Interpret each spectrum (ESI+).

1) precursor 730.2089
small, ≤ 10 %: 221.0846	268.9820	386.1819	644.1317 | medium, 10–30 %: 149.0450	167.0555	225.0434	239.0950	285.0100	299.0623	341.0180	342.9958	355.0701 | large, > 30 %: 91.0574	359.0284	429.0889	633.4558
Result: Unassigned. Eluted at 12.9 min.

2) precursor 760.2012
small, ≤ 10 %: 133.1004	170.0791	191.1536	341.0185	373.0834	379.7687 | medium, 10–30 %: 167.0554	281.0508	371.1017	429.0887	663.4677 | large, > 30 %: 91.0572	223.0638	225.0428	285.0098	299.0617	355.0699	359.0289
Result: Not annotated. Eluted at 12.8 min.

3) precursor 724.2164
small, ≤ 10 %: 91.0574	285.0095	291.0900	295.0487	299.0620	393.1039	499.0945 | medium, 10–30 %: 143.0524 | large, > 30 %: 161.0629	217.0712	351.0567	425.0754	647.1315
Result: Unknown. Eluted at 12.8 min.

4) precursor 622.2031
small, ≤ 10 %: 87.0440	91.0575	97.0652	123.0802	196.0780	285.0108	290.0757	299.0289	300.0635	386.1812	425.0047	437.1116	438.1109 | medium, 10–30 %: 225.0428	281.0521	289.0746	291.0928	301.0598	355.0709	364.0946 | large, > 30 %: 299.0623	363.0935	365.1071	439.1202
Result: Unassigned. Eluted at 12.3 min.

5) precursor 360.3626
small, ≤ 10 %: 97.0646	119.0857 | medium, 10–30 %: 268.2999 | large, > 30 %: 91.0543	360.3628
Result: Cetalkonium, CCCCCCCCCCCCCCCC[N+](C)(C)Cc1ccccc1 or a close isomer (C25H46N, [M]+). Class: Benzene and substituted derivatives. (p = 0.96). Eluted at 12.9 min.
Ranked candidates for C25H46N [M]+: Cetalkonium, CCCCCCCCCCCCCCCC[N+](C)(C)Cc1ccccc1 (0.96); other (0.04)
Fragment ions: 91.0543 = C7H7+; 119.0857 = C9H11+; 268.2999 = C18H38N+ (loss of C7H8); 360.3628 = C25H46N+ precursor

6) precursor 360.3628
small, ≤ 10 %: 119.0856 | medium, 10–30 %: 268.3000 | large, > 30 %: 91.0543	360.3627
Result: Cetalkonium, CCCCCCCCCCCCCCCC[N+](C)(C)Cc1ccccc1 or a close isomer (C25H46N, [M]+). Class: Benzene and substituted derivatives. (p = 0.97). Eluted at 12.5 min.
Ranked candidates for C25H46N [M]+: Cetalkonium, CCCCCCCCCCCCCCCC[N+](C)(C)Cc1ccccc1 (0.97); other (0.03)
Fragment ions: 91.0543 = C7H7+; 119.0856 = C9H11+; 268.3000 = C18H38N+ (loss of C7H8); 360.3627 = C25H46N+ precursor

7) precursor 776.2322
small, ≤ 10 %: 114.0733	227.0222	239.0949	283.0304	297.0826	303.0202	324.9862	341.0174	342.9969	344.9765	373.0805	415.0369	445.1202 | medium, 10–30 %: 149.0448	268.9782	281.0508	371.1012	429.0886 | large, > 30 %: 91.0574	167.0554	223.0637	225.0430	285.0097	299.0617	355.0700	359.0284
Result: Unassigned. Eluted at 12.6 min.

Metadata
Source given for the study: environmental samples
Mass spectrometer: Q Exactive
Preparation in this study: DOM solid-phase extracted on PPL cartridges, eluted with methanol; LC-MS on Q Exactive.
Extract: PPL solid-phase extraction, methanol
Material: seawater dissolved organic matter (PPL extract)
Setting: water depth 900 m
Data set: DOM - Patagonia Fjord
Keywords: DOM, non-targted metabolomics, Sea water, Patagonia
